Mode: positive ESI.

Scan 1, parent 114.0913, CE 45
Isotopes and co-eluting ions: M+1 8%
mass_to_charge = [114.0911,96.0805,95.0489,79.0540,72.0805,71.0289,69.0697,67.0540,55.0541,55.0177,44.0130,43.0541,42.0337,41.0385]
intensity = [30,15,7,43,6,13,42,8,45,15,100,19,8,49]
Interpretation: Best structure, with high confidence: Caprolactam, OC1=NCCCCC1 (C6H11NO, [M+H]+). Class: Lactams. Eluted at 581 s.
Peak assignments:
- 114.0911 C6H12NO+ (precursor)
- 96.0805 C6H10N+
- 79.0540 C6H7+
- 72.0805 C4H10N+
- 69.0697 C5H9+
- 67.0540 C5H7+
- 55.0541 C4H7+
- 55.0177 C3H3O+
- 44.0130 CH2NO+
- 43.0541 C3H7+
- 42.0337 C2H4N+
- 41.0385 C3H5+
Chance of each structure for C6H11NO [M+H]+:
- Caprolactam, OC1=NCCCCC1: 0.92
- Cyclohexanone oxime, ON=C1CCCCC1: 0.03
- none of these: 0.05

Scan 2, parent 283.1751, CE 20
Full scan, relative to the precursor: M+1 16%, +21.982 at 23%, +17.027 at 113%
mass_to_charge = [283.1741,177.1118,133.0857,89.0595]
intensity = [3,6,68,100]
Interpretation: The ion is C12H27O7+. Eluted at 589 s.
Peak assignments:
- 283.1741 C12H27O7+ (precursor)
- 177.1118 C8H17O4+
- 133.0857 C6H13O3+
- 89.0595 C4H9O2+

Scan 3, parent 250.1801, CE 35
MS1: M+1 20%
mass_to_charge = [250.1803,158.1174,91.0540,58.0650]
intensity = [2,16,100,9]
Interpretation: Likely formula C15H24NO2 ([M]+, ion C15H24NO2+). Class: Benzene and substituted derivatives. Eluted at 595 s.
Peak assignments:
- 250.1803 C15H24NO2+ (precursor)
- 158.1174 C8H16NO2+
- 91.0540 C7H7+
- 58.0650 C3H8N+
Chance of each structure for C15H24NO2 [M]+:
- C[N+](C)(CCCCCC(=O)O)Cc1ccccc1 (in silico): 0.23
- none of these: 0.77

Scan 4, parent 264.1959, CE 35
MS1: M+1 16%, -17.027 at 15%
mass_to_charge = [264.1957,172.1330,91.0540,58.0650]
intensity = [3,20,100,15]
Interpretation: Likely formula C16H26NO2 ([M]+, ion C16H26NO2+). Eluted at 615 s.
Peak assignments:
- 264.1957 C16H26NO2+ (precursor)
- 172.1330 C9H18NO2+
- 91.0540 C7H7+
- 58.0650 C3H8N+
Chance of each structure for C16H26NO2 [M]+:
- C[N+](C)(CCCCCCC(=O)O)Cc1ccccc1 (in silico): 0.18
- none of these: 0.82

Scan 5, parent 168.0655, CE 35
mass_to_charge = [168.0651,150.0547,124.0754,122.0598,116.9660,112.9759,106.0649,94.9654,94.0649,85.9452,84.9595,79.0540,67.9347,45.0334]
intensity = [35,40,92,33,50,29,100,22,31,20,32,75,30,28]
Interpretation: The ion is C8H10NO3+. Eluted at 628 s.
Peak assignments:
- 168.0651 C8H10NO3+ (precursor)
- 150.0547 C8H8NO2+
- 124.0754 C7H10NO+
- 122.0598 C7H8NO+
- 106.0649 C7H8N+
- 94.0649 C6H8N+
- 79.0540 C6H7+
- 45.0334 C2H5O+

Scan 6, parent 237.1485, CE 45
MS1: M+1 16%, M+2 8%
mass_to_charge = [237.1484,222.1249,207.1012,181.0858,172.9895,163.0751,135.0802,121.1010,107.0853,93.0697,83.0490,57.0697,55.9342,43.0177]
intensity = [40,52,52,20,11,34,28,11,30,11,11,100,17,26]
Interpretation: Likely formula C14H20O3 ([M+H]+, ion C14H21O3+). Eluted at 648 s.
Peak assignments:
- 237.1484 C14H21O3+ (precursor)
- 222.1249 C13H18O3+•
- 207.1012 C12H15O3+
- 181.0858 C10H13O3+
- 163.0751 C10H11O2+
- 135.0802 C9H11O+
- 121.1010 C9H13+
- 107.0853 C8H11+
- 93.0697 C7H9+
- 83.0490 C5H7O+
- 57.0697 C4H9+
- 43.0177 C2H3O+

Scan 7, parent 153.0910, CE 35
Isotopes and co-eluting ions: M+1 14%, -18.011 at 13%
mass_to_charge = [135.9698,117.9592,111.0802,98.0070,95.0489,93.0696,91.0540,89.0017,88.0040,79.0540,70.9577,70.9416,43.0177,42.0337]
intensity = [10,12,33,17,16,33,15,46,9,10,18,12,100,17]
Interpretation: The ion is C9H13O2+. Eluted at 649 s.
Peak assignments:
- 111.0802 C7H11O+
- 95.0489 C6H7O+
- 93.0696 C7H9+
- 91.0540 C7H7+
- 79.0540 C6H7+
- 43.0177 C2H3O+

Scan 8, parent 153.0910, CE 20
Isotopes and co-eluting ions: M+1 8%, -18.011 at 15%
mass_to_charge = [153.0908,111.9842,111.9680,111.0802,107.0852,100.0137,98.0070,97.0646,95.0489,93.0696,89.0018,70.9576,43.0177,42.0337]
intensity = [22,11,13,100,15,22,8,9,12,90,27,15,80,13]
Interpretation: The ion is C9H13O2+. Eluted at 654 s.
Peak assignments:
- 153.0908 C9H13O2+ (precursor)
- 111.0802 C7H11O+
- 107.0852 C8H11+
- 97.0646 C6H9O+
- 95.0489 C6H7O+
- 93.0696 C7H9+
- 43.0177 C2H3O+

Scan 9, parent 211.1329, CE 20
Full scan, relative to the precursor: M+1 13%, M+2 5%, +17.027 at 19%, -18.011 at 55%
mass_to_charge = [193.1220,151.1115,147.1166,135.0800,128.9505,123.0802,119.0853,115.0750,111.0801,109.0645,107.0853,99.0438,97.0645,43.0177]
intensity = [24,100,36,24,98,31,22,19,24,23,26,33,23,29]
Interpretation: The ion is C12H19O3+. Eluted at 659 s.
Peak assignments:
- 193.1220 C12H17O2+
- 151.1115 C10H15O+
- 147.1166 C11H15+
- 135.0800 C9H11O+
- 123.0802 C8H11O+
- 119.0853 C9H11+
- 115.0750 C6H11O2+
- 111.0801 C7H11O+
- 109.0645 C7H9O+
- 107.0853 C8H11+
- 99.0438 C5H7O2+
- 97.0645 C6H9O+
- 43.0177 C2H3O+

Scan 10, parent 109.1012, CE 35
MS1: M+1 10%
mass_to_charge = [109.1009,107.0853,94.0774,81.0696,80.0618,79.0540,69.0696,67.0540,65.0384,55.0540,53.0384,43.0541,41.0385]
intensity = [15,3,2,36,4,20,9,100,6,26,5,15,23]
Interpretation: The ion is C8H13+. Eluted at 664 s.
Peak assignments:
- 109.1009 C8H13+ (precursor)
- 81.0696 C6H9+
- 79.0540 C6H7+
- 69.0696 C5H9+
- 67.0540 C5H7+
- 65.0384 C5H5+
- 55.0540 C4H7+
- 53.0384 C4H5+
- 43.0541 C3H7+
- 41.0385 C3H5+

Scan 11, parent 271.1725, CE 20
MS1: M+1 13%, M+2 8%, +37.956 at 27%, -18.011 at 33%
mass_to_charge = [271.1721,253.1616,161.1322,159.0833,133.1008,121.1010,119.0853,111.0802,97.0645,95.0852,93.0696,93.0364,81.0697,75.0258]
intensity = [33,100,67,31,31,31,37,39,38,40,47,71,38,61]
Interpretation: Precursor ion composition C15H27O2S+; no structure assigned. Eluted at 671 s.
Peak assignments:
- 271.1721 C15H27O2S+ (precursor)
- 253.1616 C15H25OS+
- 161.1322 C12H17+
- 159.0833 C8H15OS+
- 133.1008 C10H13+
- 121.1010 C9H13+
- 119.0853 C9H11+
- 111.0802 C7H11O+
- 97.0645 C6H9O+
- 95.0852 C7H11+
- 93.0696 C7H9+
- 93.0364 C3H9OS+
- 81.0697 C6H9+
- 75.0258 C3H7S+

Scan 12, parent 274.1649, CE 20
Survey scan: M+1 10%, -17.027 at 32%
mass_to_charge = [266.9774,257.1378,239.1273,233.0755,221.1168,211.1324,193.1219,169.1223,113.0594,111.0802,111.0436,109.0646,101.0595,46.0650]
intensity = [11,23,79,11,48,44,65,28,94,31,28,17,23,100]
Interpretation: The ion is C13H24NO5+. Eluted at 672 s.
Peak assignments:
- 257.1378 C13H21O5+
- 239.1273 C13H19O4+
- 221.1168 C13H17O3+
- 211.1324 C12H19O3+
- 193.1219 C12H17O2+
- 169.1223 C10H17O2+
- 113.0594 C6H9O2+
- 111.0802 C7H11O+
- 111.0436 C6H7O2+
- 109.0646 C7H9O+
- 101.0595 C5H9O2+

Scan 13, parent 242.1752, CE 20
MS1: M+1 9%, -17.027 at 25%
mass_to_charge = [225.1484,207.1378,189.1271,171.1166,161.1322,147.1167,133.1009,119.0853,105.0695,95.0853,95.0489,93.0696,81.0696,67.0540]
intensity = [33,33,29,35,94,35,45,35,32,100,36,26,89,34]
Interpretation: The ion is C13H24NO3+. Eluted at 685 s.
Peak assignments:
- 225.1484 C13H21O3+
- 207.1378 C13H19O2+
- 189.1271 C13H17O+
- 171.1166 C13H15+
- 161.1322 C12H17+
- 147.1167 C11H15+
- 133.1009 C10H13+
- 119.0853 C9H11+
- 105.0695 C8H9+
- 95.0853 C7H11+
- 95.0489 C6H7O+
- 93.0696 C7H9+
- 81.0696 C6H9+
- 67.0540 C5H7+

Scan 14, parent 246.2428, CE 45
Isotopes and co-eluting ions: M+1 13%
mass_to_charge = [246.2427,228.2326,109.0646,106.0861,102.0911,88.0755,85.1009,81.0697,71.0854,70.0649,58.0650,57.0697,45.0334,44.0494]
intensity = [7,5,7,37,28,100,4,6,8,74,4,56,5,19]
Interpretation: The ion is C14H32NO2+. Eluted at 704 s.
Peak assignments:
- 246.2427 C14H32NO2+ (precursor)
- 228.2326 C14H30NO+
- 85.1009 C6H13+
- 81.0697 C6H9+
- 71.0854 C5H11+
- 57.0697 C4H9+
- 45.0334 C2H5O+

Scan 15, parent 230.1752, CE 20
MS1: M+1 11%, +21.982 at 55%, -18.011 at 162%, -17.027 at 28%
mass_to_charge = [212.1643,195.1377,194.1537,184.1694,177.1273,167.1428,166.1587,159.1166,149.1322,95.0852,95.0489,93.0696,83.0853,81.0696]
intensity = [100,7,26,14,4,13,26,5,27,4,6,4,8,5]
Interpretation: Likely formula C12H23NO3 ([M+H]+, ion C12H24NO3+). Eluted at 709 s.
Peak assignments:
- 212.1643 C12H22NO2+
- 195.1377 C12H19O2+
- 194.1537 C12H20NO+
- 184.1694 C11H22NO+
- 167.1428 C11H19O+
- 166.1587 C11H20N+
- 159.1166 C12H15+
- 149.1322 C11H17+
- 95.0489 C6H7O+
- 93.0696 C7H9+
- 83.0853 C6H11+
- 81.0696 C6H9+
Chance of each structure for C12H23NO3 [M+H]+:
- 12-amino-12-oxododecanoic acid, NC(=O)CCCCCCCCCCC(=O)O (in silico): 0.21
- none of these: 0.79

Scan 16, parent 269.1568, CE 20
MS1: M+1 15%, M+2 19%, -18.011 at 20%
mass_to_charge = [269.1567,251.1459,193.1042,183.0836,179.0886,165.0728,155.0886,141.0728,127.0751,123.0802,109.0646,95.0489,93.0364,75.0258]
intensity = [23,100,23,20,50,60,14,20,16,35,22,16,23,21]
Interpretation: Precursor ion composition C15H25O2S+; no structure assigned. Eluted at 714 s.
Peak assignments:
- 269.1567 C15H25O2S+ (precursor)
- 251.1459 C15H23OS+
- 193.1042 C12H17S+
- 183.0836 C10H15OS+
- 179.0886 C11H15S+
- 165.0728 C10H13S+
- 155.0886 C9H15S+
- 141.0728 C8H13S+
- 127.0751 C7H11O2+
- 123.0802 C8H11O+
- 109.0646 C7H9O+
- 95.0489 C6H7O+
- 93.0364 C3H9OS+
- 75.0258 C3H7S+

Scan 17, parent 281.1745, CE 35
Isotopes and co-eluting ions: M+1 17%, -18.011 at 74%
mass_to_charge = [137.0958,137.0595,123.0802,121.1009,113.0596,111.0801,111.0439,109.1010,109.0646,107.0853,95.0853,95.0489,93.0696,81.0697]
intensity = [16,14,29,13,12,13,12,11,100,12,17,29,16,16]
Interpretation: The ion is C16H25O4+. Eluted at 723 s.
Peak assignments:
- 137.0958 C9H13O+
- 137.0595 C8H9O2+
- 123.0802 C8H11O+
- 121.1009 C9H13+
- 113.0596 C6H9O2+
- 111.0801 C7H11O+
- 111.0439 C6H7O2+
- 109.1010 C8H13+
- 109.0646 C7H9O+
- 107.0853 C8H11+
- 95.0853 C7H11+
- 95.0489 C6H7O+
- 93.0696 C7H9+
- 81.0697 C6H9+
Chance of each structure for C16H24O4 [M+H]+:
- CC1CCCC=CC2CC(O)CC2C(O)C=CC(=O)O1: 0.07
- 5-dehydrofumagillol, COC1C(=O)CCC2(CO2)C1C1(C)OC1CC=C(C)C: 0.05
- CC(C)C1=CC2OC3(CCC(=O)CC3)OOC2(C)CC1: 0.05
- none of these: 0.83

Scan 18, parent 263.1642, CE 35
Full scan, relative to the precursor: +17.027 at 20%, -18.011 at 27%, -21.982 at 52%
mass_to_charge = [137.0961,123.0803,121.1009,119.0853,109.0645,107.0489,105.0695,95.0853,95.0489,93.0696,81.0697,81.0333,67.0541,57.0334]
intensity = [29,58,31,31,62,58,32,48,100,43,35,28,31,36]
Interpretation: The ion is C16H23O3+. Eluted at 724 s.
Peak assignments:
- 137.0961 C9H13O+
- 123.0803 C8H11O+
- 121.1009 C9H13+
- 119.0853 C9H11+
- 109.0645 C7H9O+
- 107.0489 C7H7O+
- 105.0695 C8H9+
- 95.0853 C7H11+
- 95.0489 C6H7O+
- 93.0696 C7H9+
- 81.0697 C6H9+
- 81.0333 C5H5O+
- 67.0541 C5H7+
- 57.0334 C3H5O+

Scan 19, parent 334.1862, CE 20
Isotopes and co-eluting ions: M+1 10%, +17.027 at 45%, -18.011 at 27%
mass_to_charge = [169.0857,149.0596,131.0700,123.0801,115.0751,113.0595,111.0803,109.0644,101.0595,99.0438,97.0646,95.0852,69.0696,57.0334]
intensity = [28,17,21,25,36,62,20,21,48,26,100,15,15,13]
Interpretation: The ion is C15H28NO7+. Eluted at 727 s.
Peak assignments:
- 169.0857 C9H13O3+
- 149.0596 C9H9O2+
- 131.0700 C6H11O3+
- 123.0801 C8H11O+
- 115.0751 C6H11O2+
- 113.0595 C6H9O2+
- 111.0803 C7H11O+
- 109.0644 C7H9O+
- 101.0595 C5H9O2+
- 99.0438 C5H7O2+
- 97.0646 C6H9O+
- 95.0852 C7H11+
- 69.0696 C5H9+
- 57.0334 C3H5O+

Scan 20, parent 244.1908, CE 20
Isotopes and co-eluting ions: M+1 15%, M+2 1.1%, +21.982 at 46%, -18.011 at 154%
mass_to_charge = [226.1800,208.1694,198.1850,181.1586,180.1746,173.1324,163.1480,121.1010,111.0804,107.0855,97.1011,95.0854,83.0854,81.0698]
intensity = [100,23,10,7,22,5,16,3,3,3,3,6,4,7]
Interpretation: Likely formula C13H25NO3 ([M+H]+, ion C13H26NO3+). Class: Fatty Acyls. Eluted at 732 s.
Peak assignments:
- 226.1800 C13H24NO2+
- 208.1694 C13H22NO+
- 198.1850 C12H24NO+
- 181.1586 C12H21O+
- 180.1746 C12H22N+
- 173.1324 C13H17+
- 163.1480 C12H19+
- 95.0854 C7H11+
- 83.0854 C6H11+
- 81.0698 C6H9+
Chance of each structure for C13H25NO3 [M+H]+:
- 13-amino-13-oxotridecanoic acid, NC(=O)CCCCCCCCCCCC(=O)O (in silico): 0.21
- none of these: 0.79

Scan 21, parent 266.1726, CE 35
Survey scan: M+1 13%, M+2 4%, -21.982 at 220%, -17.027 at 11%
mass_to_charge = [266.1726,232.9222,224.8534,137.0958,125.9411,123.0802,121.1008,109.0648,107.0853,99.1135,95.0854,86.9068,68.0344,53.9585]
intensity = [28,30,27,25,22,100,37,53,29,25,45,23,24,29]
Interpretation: Likely formula C13H25NO3 ([M+Na]+, ion C13H25NNaO3+). Another ion of the same compound would help confirm this. Eluted at 732 s.
Peak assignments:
- 266.1726 C13H25NNaO3+ (precursor)
- 137.0958 C9H13O+
- 123.0802 C8H11O+
- 121.1008 C9H13+
- 109.0648 C7H9O+
- 107.0853 C8H11+
- 95.0854 C7H11+

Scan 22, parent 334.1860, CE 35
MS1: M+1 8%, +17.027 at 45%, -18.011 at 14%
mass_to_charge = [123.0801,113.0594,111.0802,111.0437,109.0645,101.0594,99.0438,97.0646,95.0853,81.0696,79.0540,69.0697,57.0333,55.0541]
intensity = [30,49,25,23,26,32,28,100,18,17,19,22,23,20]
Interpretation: The ion is C15H28NO7+. Eluted at 734 s.
Peak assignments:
- 123.0801 C8H11O+
- 113.0594 C6H9O2+
- 111.0802 C7H11O+
- 111.0437 C6H7O2+
- 109.0645 C7H9O+
- 101.0594 C5H9O2+
- 99.0438 C5H7O2+
- 97.0646 C6H9O+
- 95.0853 C7H11+
- 81.0696 C6H9+
- 79.0540 C6H7+
- 69.0697 C5H9+
- 57.0333 C3H5O+
- 55.0541 C4H7+

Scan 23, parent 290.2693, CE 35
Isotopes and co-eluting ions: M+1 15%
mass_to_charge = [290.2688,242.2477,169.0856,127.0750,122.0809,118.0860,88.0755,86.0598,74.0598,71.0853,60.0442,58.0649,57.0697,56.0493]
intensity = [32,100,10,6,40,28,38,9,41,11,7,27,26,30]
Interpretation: The ion is C16H36NO3+. Class: Organonitrogen compounds. Eluted at 743 s.
Peak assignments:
- 290.2688 C16H36NO3+ (precursor)
- 242.2477 C15H32NO+
- 127.0750 C7H11O2+
- 122.0809 C4H12NO3+
- 118.0860 C5H12NO2+
- 88.0755 C4H10NO+
- 86.0598 C4H8NO+
- 74.0598 C3H8NO+
- 71.0853 C5H11+
- 60.0442 C2H6NO+
- 58.0649 C3H8N+
- 57.0697 C4H9+
- 56.0493 C3H6N+

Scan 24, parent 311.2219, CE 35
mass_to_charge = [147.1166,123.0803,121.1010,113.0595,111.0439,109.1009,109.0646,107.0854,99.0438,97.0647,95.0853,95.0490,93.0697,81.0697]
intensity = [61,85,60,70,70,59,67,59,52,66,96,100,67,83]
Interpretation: The ion is C18H31O4+. Eluted at 749 s.
Peak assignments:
- 147.1166 C11H15+
- 123.0803 C8H11O+
- 121.1010 C9H13+
- 113.0595 C6H9O2+
- 111.0439 C6H7O2+
- 109.1009 C8H13+
- 109.0646 C7H9O+
- 107.0854 C8H11+
- 99.0438 C5H7O2+
- 97.0647 C6H9O+
- 95.0853 C7H11+
- 95.0490 C6H7O+
- 93.0697 C7H9+
- 81.0697 C6H9+
Chance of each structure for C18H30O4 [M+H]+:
- Sterebin A, CC(=O)C=CC1C(C)(O)C(O)C(O)C2C(C)(C)CCCC21C: 0.24
- none of these: 0.76

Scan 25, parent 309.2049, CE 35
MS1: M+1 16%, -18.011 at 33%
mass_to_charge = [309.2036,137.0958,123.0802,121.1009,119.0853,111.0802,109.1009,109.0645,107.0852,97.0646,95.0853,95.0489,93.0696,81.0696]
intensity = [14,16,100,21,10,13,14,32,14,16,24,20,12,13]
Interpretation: The ion is C18H29O4+. Eluted at 767 s.
Peak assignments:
- 309.2036 C18H29O4+ (precursor)
- 137.0958 C9H13O+
- 123.0802 C8H11O+
- 121.1009 C9H13+
- 119.0853 C9H11+
- 111.0802 C7H11O+
- 109.1009 C8H13+
- 109.0645 C7H9O+
- 107.0852 C8H11+
- 97.0646 C6H9O+
- 95.0853 C7H11+
- 95.0489 C6H7O+
- 93.0696 C7H9+
- 81.0696 C6H9+

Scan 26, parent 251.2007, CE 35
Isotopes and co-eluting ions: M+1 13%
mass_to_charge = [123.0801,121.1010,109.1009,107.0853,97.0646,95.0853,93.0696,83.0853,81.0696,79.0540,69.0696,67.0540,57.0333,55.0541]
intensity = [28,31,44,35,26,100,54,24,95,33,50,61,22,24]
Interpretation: The ion is C16H27O2+. Class: Fatty Acyls. Eluted at 768 s.
Peak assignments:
- 123.0801 C8H11O+
- 121.1010 C9H13+
- 109.1009 C8H13+
- 107.0853 C8H11+
- 97.0646 C6H9O+
- 95.0853 C7H11+
- 93.0696 C7H9+
- 83.0853 C6H11+
- 81.0696 C6H9+
- 79.0540 C6H7+
- 69.0696 C5H9+
- 67.0540 C5H7+
- 57.0333 C3H5O+
- 55.0541 C4H7+

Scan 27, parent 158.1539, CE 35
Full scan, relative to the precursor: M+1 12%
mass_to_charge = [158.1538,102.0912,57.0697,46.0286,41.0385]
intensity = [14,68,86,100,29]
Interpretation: Likely formula C9H19NO ([M+H]+, ion C9H20NO+). Class: Carboxylic acids and derivatives. Eluted at 772 s.
Peak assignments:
- 158.1538 C9H20NO+ (precursor)
- 102.0912 C5H12NO+
- 57.0697 C4H9+
- 46.0286 CH4NO+
- 41.0385 C3H5+

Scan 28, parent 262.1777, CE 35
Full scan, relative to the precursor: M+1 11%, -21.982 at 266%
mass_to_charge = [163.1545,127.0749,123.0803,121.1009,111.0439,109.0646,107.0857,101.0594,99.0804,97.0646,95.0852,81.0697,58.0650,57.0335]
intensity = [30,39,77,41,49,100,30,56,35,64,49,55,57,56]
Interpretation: The ion is C14H25NNaO2+. Another ion of the same compound would help confirm this. Eluted at 773 s.
Peak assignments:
- 127.0749 C7H11O2+
- 123.0803 C8H11O+
- 121.1009 C9H13+
- 111.0439 C6H7O2+
- 109.0646 C7H9O+
- 107.0857 C8H11+
- 101.0594 C5H9O2+
- 99.0804 C6H11O+
- 97.0646 C6H9O+
- 95.0852 C7H11+
- 81.0697 C6H9+
- 58.0650 C3H8N+
- 57.0335 C3H5O+

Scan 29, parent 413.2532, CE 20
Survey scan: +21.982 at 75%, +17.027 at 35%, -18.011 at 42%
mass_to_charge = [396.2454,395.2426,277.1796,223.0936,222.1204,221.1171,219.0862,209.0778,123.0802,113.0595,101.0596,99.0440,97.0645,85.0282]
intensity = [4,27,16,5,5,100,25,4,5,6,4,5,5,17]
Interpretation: Tentative composition C22H37O7+. Eluted at 781 s.
Peak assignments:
- 395.2426 C22H35O6+
- 277.1796 C17H25O3+
- 221.1171 C13H17O3+
- 219.0862 C9H15O6+
- 123.0802 C8H11O+
- 113.0595 C6H9O2+
- 101.0596 C5H9O2+
- 99.0440 C5H7O2+
- 97.0645 C6H9O+
- 85.0282 C4H5O2+

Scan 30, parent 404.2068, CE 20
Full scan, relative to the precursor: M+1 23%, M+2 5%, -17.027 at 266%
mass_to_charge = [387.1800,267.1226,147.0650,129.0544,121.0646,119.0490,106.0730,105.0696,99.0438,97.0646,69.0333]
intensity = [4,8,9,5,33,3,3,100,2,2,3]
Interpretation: Likely formula C22H26O6 ([M+NH4]+, ion C22H30NO6+). Eluted at 782 s.
Peak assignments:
- 267.1226 C14H19O5+
- 147.0650 C6H11O4+
- 129.0544 C6H9O3+
- 121.0646 C8H9O+
- 105.0696 C8H9+
Chance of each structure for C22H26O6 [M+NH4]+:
- Cc1ccc(C2OC3COC(c4ccc(C)cc4)OC3C(C(O)CO)O2)cc1: 0.47
- Cc1ccc(C2OCC(C(O)C(O)C3COC(c4ccc(C)cc4)O3)O2)cc1: 0.09
- Cc1ccccc1C1OC2COC(c3ccccc3C)OC2C(C(O)CO)O1: 0.04
- Cc1ccc(C2OCC(C3OC(c4ccc(C)cc4)OC3C(O)CO)O2)cc1: 0.03
- none of these: 0.37

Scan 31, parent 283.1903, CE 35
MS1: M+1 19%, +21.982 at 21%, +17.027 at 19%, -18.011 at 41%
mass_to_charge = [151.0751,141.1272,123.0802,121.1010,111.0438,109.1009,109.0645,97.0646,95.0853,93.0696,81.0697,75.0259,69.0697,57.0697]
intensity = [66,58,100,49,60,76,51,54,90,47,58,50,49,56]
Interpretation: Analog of Sterebin A (CC(=O)C=CC1C(C)(O)C(O)C(O)C2C(C)(C)CCCC21C); mass difference -28.0313, -C2H4. So [M+H]+ of C16H26O4. The formula is firmer than the structure. Eluted at 784 s.
Peak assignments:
- 123.0802 C8H11O+
- 121.1010 C9H13+
- 109.1009 C8H13+
- 109.0645 C7H9O+
- 97.0646 C6H9O+
- 95.0853 C7H11+
- 93.0696 C7H9+
- 81.0697 C6H9+
- 69.0697 C5H9+
- 57.0697 C4H9+

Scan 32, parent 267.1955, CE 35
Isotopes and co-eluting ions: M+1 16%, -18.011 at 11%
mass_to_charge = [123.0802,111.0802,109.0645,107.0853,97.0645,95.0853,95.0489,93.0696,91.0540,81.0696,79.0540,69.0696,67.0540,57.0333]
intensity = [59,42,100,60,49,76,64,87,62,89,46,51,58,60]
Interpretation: The ion is C16H27O3+. Eluted at 784 s.
Peak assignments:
- 123.0802 C8H11O+
- 111.0802 C7H11O+
- 109.0645 C7H9O+
- 107.0853 C8H11+
- 97.0645 C6H9O+
- 95.0853 C7H11+
- 95.0489 C6H7O+
- 93.0696 C7H9+
- 91.0540 C7H7+
- 81.0696 C6H9+
- 79.0540 C6H7+
- 69.0696 C5H9+
- 67.0540 C5H7+
- 57.0333 C3H5O+

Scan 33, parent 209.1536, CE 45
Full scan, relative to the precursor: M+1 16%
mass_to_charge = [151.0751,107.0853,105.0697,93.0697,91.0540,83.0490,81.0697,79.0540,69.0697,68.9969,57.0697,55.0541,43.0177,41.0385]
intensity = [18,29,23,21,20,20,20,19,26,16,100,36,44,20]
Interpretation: Likely formula C13H20O2 ([M+H]+, ion C13H21O2+). Eluted at 788 s.
Peak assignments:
- 151.0751 C9H11O2+
- 107.0853 C8H11+
- 105.0697 C8H9+
- 93.0697 C7H9+
- 91.0540 C7H7+
- 83.0490 C5H7O+
- 81.0697 C6H9+
- 79.0540 C6H7+
- 69.0697 C5H9+
- 68.9969 C3HO2+
- 57.0697 C4H9+
- 55.0541 C4H7+
- 43.0177 C2H3O+
- 41.0385 C3H5+

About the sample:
Sample origin: Homo sapiens
MS platform: Thermo Orbitrap Fusion Lumos Tribrid
Health: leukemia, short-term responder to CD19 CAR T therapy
Method: reversed-phase positive mode
Treatment: rapamycin (mTOR inhibitor)
Material: CAR-T cells
This injection: outcome: Short term responders
Data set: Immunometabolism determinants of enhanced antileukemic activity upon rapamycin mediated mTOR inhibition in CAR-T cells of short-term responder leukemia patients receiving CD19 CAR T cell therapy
